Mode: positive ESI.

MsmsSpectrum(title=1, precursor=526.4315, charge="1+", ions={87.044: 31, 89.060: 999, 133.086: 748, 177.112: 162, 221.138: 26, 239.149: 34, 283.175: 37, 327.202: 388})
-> C27H60NO8+; most likely C27H56O8 as [M+NH4]+. No structure assigned. Likely class: Organooxygen compounds. Retention 11.1 min.
Peak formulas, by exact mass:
  327.202: C14H31O8+
Chance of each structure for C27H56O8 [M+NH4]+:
  19% CCCCCCCCCCCCCOCCOCCOCCOCCOCCOCCOCCO
  10% CCCCCCCCCCCC(C)OCCOCCOCCOCCOCCOCCOCCO (in silico)
  71% something else

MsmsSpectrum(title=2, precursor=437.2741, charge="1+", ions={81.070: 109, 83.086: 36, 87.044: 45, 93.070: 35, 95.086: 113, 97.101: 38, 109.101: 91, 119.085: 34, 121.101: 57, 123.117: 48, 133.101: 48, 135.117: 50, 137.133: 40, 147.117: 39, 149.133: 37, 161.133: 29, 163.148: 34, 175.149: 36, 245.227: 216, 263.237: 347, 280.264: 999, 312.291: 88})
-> Formula only (level 4): C23H37FN4OS, [M+H]+. Retention 11.1 min.
Peak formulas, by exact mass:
  81.070: C6H9+
  95.086: C7H11+
  109.101: C8H13+
  121.101: C9H13+
  123.117: C9H15+
  133.101: C10H13+
  135.117: C10H15+
  245.227: C18H29+
  263.237: C18H31O+
  280.264: C18H34NO+

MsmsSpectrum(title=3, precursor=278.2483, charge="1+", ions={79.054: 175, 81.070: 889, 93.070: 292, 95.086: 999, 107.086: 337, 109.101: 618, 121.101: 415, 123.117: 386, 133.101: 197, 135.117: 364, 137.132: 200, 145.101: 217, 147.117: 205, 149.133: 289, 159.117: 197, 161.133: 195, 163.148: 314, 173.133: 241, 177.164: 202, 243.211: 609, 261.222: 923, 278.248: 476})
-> Ion formula C18H32NO+; adduct and structure open. Retention 10.5 min.
Peak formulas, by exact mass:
  79.054: C6H7+
  81.070: C6H9+
  93.070: C7H9+
  95.086: C7H11+
  107.086: C8H11+
  109.101: C8H13+
  121.101: C9H13+
  123.117: C9H15+
  133.101: C10H13+
  135.117: C10H15+
  137.132: C10H17+
  145.101: C11H13+
  147.117: C11H15+
  149.133: C11H17+
  161.133: C12H17+
  163.148: C12H19+
  177.164: C13H21+
  243.211: C18H27+
  261.222: C18H29O+
  278.248: C18H32NO+ (precursor)

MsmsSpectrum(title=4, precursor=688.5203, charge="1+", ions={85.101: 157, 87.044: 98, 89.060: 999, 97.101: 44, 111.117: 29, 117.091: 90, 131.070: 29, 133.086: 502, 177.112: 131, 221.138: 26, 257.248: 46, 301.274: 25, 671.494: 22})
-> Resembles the [M+NH4]+ spectrum of Polidocanol (CCCCCCCCCCCCOCCOCCOCCOCCOCCOCCOCCOCCOCCO, m/z 600.4681); the precursor differs by +C4H8O2. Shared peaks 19, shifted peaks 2. Formula C34H70O12, [M+NH4]+. The link is tentative. Retention 10.1 min.
Peak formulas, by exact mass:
  85.101: C6H13+
  87.044: C4H7O2+
  89.060: C4H9O2+
  97.101: C7H13+
  111.117: C8H15+
  117.091: C6H13O2+
  131.070: C6H11O3+
  133.086: C6H13O3+
  177.112: C8H17O4+
  221.138: C10H21O5+
  257.248: C16H33O2+
  301.274: C18H37O3+
  671.494: C34H71O12+

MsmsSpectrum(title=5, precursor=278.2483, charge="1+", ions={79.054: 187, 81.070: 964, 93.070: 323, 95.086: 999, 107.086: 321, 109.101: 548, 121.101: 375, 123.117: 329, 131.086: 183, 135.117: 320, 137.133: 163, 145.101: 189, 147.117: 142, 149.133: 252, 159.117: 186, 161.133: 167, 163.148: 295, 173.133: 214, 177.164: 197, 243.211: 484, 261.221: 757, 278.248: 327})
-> Ion formula C18H32NO+; adduct and structure open. Retention 10.4 min.
Peak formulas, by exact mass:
  79.054: C6H7+
  81.070: C6H9+
  93.070: C7H9+
  95.086: C7H11+
  107.086: C8H11+
  109.101: C8H13+
  121.101: C9H13+
  123.117: C9H15+
  131.086: C10H11+
  135.117: C10H15+
  137.133: C10H17+
  145.101: C11H13+
  147.117: C11H15+
  149.133: C11H17+
  161.133: C12H17+
  163.148: C12H19+
  177.164: C13H21+
  243.211: C18H27+
  261.221: C18H29O+
  278.248: C18H32NO+ (precursor)

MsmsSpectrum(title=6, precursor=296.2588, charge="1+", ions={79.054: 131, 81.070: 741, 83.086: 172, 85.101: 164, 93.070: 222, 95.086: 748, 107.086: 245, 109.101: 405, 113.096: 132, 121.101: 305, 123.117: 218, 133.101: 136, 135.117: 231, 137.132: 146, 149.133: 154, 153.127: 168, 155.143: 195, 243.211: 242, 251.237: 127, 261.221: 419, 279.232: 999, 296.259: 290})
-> Ion formula C18H34NO2+; adduct and structure open. Retention 10.4 min.
Peak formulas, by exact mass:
  79.054: C6H7+
  81.070: C6H9+
  83.086: C6H11+
  85.101: C6H13+
  93.070: C7H9+
  95.086: C7H11+
  107.086: C8H11+
  109.101: C8H13+
  113.096: C7H13O+
  121.101: C9H13+
  123.117: C9H15+
  133.101: C10H13+
  135.117: C10H15+
  137.132: C10H17+
  149.133: C11H17+
  153.127: C10H17O+
  155.143: C10H19O+
  243.211: C18H27+
  251.237: C17H31O+
  261.221: C18H29O+
  279.232: C18H31O2+
  296.259: C18H34NO2+ (precursor)

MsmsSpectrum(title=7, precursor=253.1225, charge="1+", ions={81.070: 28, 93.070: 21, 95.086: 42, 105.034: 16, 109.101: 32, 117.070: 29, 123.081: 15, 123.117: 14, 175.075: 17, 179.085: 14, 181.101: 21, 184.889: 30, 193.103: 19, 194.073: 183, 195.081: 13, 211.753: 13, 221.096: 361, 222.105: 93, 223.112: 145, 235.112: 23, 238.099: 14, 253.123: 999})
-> Ion formula C17H17O2+; adduct and structure open. Retention 10.5 min.
Peak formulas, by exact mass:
  81.070: C6H9+
  93.070: C7H9+
  95.086: C7H11+
  105.034: C7H5O+
  117.070: C9H9+
  123.081: C8H11O+
  175.075: C11H11O2+
  181.101: C14H13+
  194.073: C14H10O+•
  221.096: C16H13O+
  222.105: C16H14O+•
  223.112: C16H15O+
  235.112: C17H15O+
  253.123: C17H17O2+ (precursor)

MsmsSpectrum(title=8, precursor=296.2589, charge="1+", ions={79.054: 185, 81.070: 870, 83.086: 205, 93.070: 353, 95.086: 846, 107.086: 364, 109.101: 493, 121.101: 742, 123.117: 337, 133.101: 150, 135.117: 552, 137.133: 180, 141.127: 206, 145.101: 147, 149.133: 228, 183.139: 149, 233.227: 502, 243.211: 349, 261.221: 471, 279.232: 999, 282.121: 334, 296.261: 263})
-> Ion formula C18H34NO2+; adduct and structure open. Retention 10.5 min.
Peak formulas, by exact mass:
  79.054: C6H7+
  81.070: C6H9+
  83.086: C6H11+
  93.070: C7H9+
  95.086: C7H11+
  107.086: C8H11+
  109.101: C8H13+
  121.101: C9H13+
  123.117: C9H15+
  133.101: C10H13+
  135.117: C10H15+
  137.133: C10H17+
  141.127: C9H17O+
  145.101: C11H13+
  149.133: C11H17+
  183.139: C11H19O2+
  233.227: C17H29+
  243.211: C18H27+
  261.221: C18H29O+
  279.232: C18H31O2+
  296.261: C18H34NO2+ (precursor)

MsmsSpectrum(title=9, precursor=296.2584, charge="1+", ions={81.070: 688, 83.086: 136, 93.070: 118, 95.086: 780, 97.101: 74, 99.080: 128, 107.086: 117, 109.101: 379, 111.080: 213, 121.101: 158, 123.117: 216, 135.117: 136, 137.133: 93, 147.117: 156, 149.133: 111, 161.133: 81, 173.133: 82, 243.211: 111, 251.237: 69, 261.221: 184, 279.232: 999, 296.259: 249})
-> Ion formula C18H34NO2+; adduct and structure open. Retention 10.2 min.
Peak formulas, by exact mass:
  81.070: C6H9+
  83.086: C6H11+
  93.070: C7H9+
  95.086: C7H11+
  97.101: C7H13+
  99.080: C6H11O+
  107.086: C8H11+
  109.101: C8H13+
  111.080: C7H11O+
  121.101: C9H13+
  123.117: C9H15+
  135.117: C10H15+
  137.133: C10H17+
  147.117: C11H15+
  149.133: C11H17+
  161.133: C12H17+
  243.211: C18H27+
  251.237: C17H31O+
  261.221: C18H29O+
  279.232: C18H31O2+
  296.259: C18H34NO2+ (precursor)

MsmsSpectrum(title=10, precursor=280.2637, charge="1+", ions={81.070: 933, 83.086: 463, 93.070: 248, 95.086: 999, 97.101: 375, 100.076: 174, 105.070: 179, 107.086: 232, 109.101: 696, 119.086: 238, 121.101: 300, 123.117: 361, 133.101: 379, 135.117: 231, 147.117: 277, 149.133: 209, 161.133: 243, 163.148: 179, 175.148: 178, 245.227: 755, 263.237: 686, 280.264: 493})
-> Ion formula C18H34NO+; adduct and structure open. Likely class: Fatty Acyls. Retention 11.2 min.
Peak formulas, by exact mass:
  81.070: C6H9+
  83.086: C6H11+
  93.070: C7H9+
  95.086: C7H11+
  97.101: C7H13+
  100.076: C5H10NO+
  105.070: C8H9+
  107.086: C8H11+
  109.101: C8H13+
  119.086: C9H11+
  121.101: C9H13+
  123.117: C9H15+
  133.101: C10H13+
  135.117: C10H15+
  147.117: C11H15+
  149.133: C11H17+
  163.148: C12H19+
  245.227: C18H29+
  263.237: C18H31O+
  280.264: C18H34NO+ (precursor)

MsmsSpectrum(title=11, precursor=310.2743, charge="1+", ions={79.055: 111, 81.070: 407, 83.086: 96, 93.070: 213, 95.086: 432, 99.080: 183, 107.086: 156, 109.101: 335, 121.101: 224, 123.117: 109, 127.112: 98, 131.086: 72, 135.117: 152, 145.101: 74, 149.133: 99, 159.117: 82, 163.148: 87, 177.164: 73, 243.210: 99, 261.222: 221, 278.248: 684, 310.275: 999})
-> Ion formula C19H36NO2+; adduct and structure open. Retention 10.5 min.
Peak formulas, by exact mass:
  79.055: C6H7+
  81.070: C6H9+
  83.086: C6H11+
  93.070: C7H9+
  95.086: C7H11+
  99.080: C6H11O+
  107.086: C8H11+
  109.101: C8H13+
  121.101: C9H13+
  123.117: C9H15+
  127.112: C8H15O+
  131.086: C10H11+
  135.117: C10H15+
  145.101: C11H13+
  149.133: C11H17+
  159.117: C12H15+
  163.148: C12H19+
  177.164: C13H21+
  243.210: C18H27+
  261.222: C18H29O+
  278.248: C18H32NO+
  310.275: C19H36NO2+ (precursor)

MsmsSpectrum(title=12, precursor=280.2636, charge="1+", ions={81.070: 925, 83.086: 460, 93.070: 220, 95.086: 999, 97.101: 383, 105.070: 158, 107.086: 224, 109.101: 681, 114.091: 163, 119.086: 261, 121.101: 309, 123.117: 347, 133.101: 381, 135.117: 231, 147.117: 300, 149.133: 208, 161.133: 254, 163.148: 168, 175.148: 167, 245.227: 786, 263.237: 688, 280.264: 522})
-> Ion formula C18H34NO+; adduct and structure open. Likely class: Fatty Acyls. Retention 10.9 min.
Peak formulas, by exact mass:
  81.070: C6H9+
  83.086: C6H11+
  93.070: C7H9+
  95.086: C7H11+
  97.101: C7H13+
  105.070: C8H9+
  107.086: C8H11+
  109.101: C8H13+
  114.091: C6H12NO+
  119.086: C9H11+
  121.101: C9H13+
  123.117: C9H15+
  133.101: C10H13+
  135.117: C10H15+
  147.117: C11H15+
  149.133: C11H17+
  163.148: C12H19+
  245.227: C18H29+
  263.237: C18H31O+
  280.264: C18H34NO+ (precursor)

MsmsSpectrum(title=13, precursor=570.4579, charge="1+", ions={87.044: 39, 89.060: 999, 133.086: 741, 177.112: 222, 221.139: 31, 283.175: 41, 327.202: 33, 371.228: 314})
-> C29H64NO9+; most likely C29H60O9 as [M+NH4]+. No structure assigned. Likely class: Organooxygen compounds. Retention 11.1 min.
Peak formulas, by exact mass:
  89.060: C4H9O2+
  133.086: C6H13O3+
  177.112: C8H17O4+
  283.175: C12H27O7+
  371.228: C16H35O9+
Chance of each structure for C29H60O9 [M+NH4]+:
  26% CCCCCCCCCCCC(C)OCCOCCOCCOCCOCCOCCOCCOCCO
  14% CCCCCCCCCCCCCOCCOCCOCCOCCOCCOCCOCCOCCO
  4% CCCCCCCCCCC(CC)OCCOCCOCCOCCOCCOCCOCCOCCO (in silico)
  3% CCCCCCC(CCCCCC)OCCOCCOCCOCCOCCOCCOCCOCCO (in silico)
  53% something else

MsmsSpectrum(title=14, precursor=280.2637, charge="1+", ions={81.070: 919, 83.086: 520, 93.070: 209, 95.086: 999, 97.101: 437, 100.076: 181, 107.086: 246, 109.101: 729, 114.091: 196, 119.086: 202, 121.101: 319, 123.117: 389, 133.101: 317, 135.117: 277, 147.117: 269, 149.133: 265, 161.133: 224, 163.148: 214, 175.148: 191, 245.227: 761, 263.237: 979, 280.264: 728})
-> Ion formula C18H34NO+; adduct and structure open. Likely class: Fatty Acyls. Retention 11.0 min.
Peak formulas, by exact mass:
  81.070: C6H9+
  83.086: C6H11+
  93.070: C7H9+
  95.086: C7H11+
  97.101: C7H13+
  100.076: C5H10NO+
  107.086: C8H11+
  109.101: C8H13+
  114.091: C6H12NO+
  119.086: C9H11+
  121.101: C9H13+
  123.117: C9H15+
  133.101: C10H13+
  135.117: C10H15+
  147.117: C11H15+
  149.133: C11H17+
  163.148: C12H19+
  245.227: C18H29+
  263.237: C18H31O+
  280.264: C18H34NO+ (precursor)

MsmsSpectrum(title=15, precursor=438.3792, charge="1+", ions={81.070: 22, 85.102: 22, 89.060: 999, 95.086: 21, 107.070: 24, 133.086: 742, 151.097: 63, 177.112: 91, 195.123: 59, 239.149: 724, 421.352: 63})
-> C23H52NO6+; most likely C23H48O6 as [M+NH4]+. No structure assigned. Likely class: Organooxygen compounds. Retention 11.2 min.
Peak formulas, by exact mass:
  151.097: C6H15O4+
  195.123: C8H19O5+
  239.149: C10H23O6+
  421.352: C23H49O6+
Chance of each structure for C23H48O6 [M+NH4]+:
  22% 2-[2-[2-[2-(2-tridecoxyethoxy)ethoxy]ethoxy]ethoxy]ethanol, CCCCCCCCCCCCCOCCOCCOCCOCCOCCO
  5% CCCCCCCCCCCC(C)OCCOCCOCCOCCOCCO (in silico)
  73% something else

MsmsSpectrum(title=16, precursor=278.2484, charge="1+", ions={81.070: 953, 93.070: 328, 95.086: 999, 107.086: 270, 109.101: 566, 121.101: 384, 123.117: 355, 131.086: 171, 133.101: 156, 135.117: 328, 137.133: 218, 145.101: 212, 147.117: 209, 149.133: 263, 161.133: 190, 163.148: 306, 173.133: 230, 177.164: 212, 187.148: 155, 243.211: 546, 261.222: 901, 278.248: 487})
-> Ion formula C18H32NO+; adduct and structure open. Retention 10.7 min.
Peak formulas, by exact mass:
  81.070: C6H9+
  93.070: C7H9+
  95.086: C7H11+
  107.086: C8H11+
  109.101: C8H13+
  121.101: C9H13+
  123.117: C9H15+
  131.086: C10H11+
  133.101: C10H13+
  135.117: C10H15+
  137.133: C10H17+
  145.101: C11H13+
  147.117: C11H15+
  149.133: C11H17+
  161.133: C12H17+
  163.148: C12H19+
  177.164: C13H21+
  243.211: C18H27+
  261.222: C18H29O+
  278.248: C18H32NO+ (precursor)

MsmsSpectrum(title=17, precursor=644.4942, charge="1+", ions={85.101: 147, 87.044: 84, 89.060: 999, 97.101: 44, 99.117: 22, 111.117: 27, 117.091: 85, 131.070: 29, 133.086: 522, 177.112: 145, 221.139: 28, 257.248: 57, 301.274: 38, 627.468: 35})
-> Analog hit: Polidocanol | CCCCCCCCCCCCOCCOCCOCCOCCOCCOCCOCCOCCOCCO | [M+NH4]+ | delta +44.0262 | +C2H4O. (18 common, 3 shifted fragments) Likely C32H66O11, observed as [M+NH4]+. The scaffold is a hypothesis. Retention 10.0 min.
Peak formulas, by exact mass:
  85.101: C6H13+
  87.044: C4H7O2+
  89.060: C4H9O2+
  97.101: C7H13+
  99.117: C7H15+
  111.117: C8H15+
  117.091: C6H13O2+
  131.070: C6H11O3+
  133.086: C6H13O3+
  177.112: C8H17O4+
  221.139: C10H21O5+
  257.248: C16H33O2+
  301.274: C18H37O3+
  627.468: C32H67O11+

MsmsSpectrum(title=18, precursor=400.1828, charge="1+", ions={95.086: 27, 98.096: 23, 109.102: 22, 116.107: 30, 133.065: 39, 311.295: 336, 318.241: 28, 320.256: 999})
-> Unassigned. Retention 10.5 min.

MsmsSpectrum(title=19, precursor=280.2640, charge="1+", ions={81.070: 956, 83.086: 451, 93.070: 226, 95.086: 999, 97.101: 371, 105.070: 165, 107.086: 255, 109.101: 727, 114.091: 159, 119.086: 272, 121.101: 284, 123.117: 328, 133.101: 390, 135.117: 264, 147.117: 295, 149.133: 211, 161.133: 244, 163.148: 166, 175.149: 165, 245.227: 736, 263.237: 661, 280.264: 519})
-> Ion formula C18H34NO+; adduct and structure open. Likely class: Fatty Acyls. Retention 10.5 min.
Peak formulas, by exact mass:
  81.070: C6H9+
  83.086: C6H11+
  93.070: C7H9+
  95.086: C7H11+
  97.101: C7H13+
  105.070: C8H9+
  107.086: C8H11+
  109.101: C8H13+
  114.091: C6H12NO+
  119.086: C9H11+
  121.101: C9H13+
  123.117: C9H15+
  133.101: C10H13+
  135.117: C10H15+
  147.117: C11H15+
  149.133: C11H17+
  163.148: C12H19+
  245.227: C18H29+
  263.237: C18H31O+
  280.264: C18H34NO+ (precursor)

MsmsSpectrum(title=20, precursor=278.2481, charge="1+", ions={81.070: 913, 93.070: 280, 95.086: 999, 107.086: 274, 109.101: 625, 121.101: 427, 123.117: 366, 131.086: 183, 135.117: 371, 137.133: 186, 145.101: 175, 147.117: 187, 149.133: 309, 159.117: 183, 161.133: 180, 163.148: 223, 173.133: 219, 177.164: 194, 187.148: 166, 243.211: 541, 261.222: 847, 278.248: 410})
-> Ion formula C18H32NO+; adduct and structure open. Retention 11.0 min.
Peak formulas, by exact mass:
  81.070: C6H9+
  93.070: C7H9+
  95.086: C7H11+
  107.086: C8H11+
  109.101: C8H13+
  121.101: C9H13+
  123.117: C9H15+
  131.086: C10H11+
  135.117: C10H15+
  137.133: C10H17+
  145.101: C11H13+
  147.117: C11H15+
  149.133: C11H17+
  161.133: C12H17+
  163.148: C12H19+
  177.164: C13H21+
  243.211: C18H27+
  261.222: C18H29O+
  278.248: C18H32NO+ (precursor)

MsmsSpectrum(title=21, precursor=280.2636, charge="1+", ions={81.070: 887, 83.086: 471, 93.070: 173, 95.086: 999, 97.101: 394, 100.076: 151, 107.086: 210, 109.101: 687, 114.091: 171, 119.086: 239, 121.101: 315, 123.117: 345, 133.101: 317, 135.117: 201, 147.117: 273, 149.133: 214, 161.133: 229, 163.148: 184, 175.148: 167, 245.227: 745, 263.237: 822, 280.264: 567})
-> Ion formula C18H34NO+; adduct and structure open. Likely class: Fatty Acyls. Retention 11.1 min.
Peak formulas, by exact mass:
  81.070: C6H9+
  83.086: C6H11+
  93.070: C7H9+
  95.086: C7H11+
  97.101: C7H13+
  100.076: C5H10NO+
  107.086: C8H11+
  109.101: C8H13+
  114.091: C6H12NO+
  119.086: C9H11+
  121.101: C9H13+
  123.117: C9H15+
  133.101: C10H13+
  135.117: C10H15+
  147.117: C11H15+
  149.133: C11H17+
  163.148: C12H19+
  245.227: C18H29+
  263.237: C18H31O+
  280.264: C18H34NO+ (precursor)

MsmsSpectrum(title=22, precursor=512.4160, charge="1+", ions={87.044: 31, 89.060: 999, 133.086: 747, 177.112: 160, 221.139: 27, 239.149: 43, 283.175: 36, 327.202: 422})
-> C26H58NO8+; most likely C26H54O8 as [M+NH4]+. No structure assigned. Retention 10.9 min.
Peak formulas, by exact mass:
  89.060: C4H9O2+
  133.086: C6H13O3+
  177.112: C8H17O4+
  239.149: C10H23O6+
  327.202: C14H31O8+
Chance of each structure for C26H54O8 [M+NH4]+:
  30% Dodecylheptaglycol, CCCCCCCCCCCCOCCOCCOCCOCCOCCOCCOCCO
  5% CCCCCCCCCCC(C)OCCOCCOCCOCCOCCOCCOCCO (in silico)
  65% something else

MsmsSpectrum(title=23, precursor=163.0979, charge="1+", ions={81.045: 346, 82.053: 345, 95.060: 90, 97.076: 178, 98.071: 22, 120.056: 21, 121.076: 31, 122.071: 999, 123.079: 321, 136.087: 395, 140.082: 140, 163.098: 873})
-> Ion formula C8H11N4+; adduct and structure open. Retention 11.2 min.
Peak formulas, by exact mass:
  81.045: C4H5N2+
  95.060: C5H7N2+
  97.076: C5H9N2+
  122.071: C6H8N3+
  123.079: C6H9N3+•
  136.087: C7H10N3+
  163.098: C8H11N4+ (precursor)

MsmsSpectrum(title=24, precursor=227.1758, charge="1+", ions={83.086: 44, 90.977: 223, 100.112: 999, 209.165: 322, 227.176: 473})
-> Ion formula C12H23N2O2+; adduct and structure open. Retention 10.7 min.
Peak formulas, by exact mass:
  83.086: C6H11+
  100.112: C6H14N+
  209.165: C12H21N2O+
  227.176: C12H23N2O2+ (precursor)

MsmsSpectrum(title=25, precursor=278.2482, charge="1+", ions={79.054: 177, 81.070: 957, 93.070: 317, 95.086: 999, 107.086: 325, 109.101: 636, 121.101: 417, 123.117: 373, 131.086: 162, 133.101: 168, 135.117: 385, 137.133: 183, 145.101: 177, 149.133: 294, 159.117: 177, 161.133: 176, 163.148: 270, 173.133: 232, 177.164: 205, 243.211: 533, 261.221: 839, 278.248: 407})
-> Ion formula C18H32NO+; adduct and structure open. Retention 10.6 min.
Peak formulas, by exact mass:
  79.054: C6H7+
  81.070: C6H9+
  93.070: C7H9+
  95.086: C7H11+
  107.086: C8H11+
  109.101: C8H13+
  121.101: C9H13+
  123.117: C9H15+
  131.086: C10H11+
  133.101: C10H13+
  135.117: C10H15+
  137.133: C10H17+
  145.101: C11H13+
  149.133: C11H17+
  161.133: C12H17+
  163.148: C12H19+
  177.164: C13H21+
  243.211: C18H27+
  261.221: C18H29O+
  278.248: C18H32NO+ (precursor)

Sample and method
Source given for the study: environmental samples
Mass spectrometer: Q Exactive
Study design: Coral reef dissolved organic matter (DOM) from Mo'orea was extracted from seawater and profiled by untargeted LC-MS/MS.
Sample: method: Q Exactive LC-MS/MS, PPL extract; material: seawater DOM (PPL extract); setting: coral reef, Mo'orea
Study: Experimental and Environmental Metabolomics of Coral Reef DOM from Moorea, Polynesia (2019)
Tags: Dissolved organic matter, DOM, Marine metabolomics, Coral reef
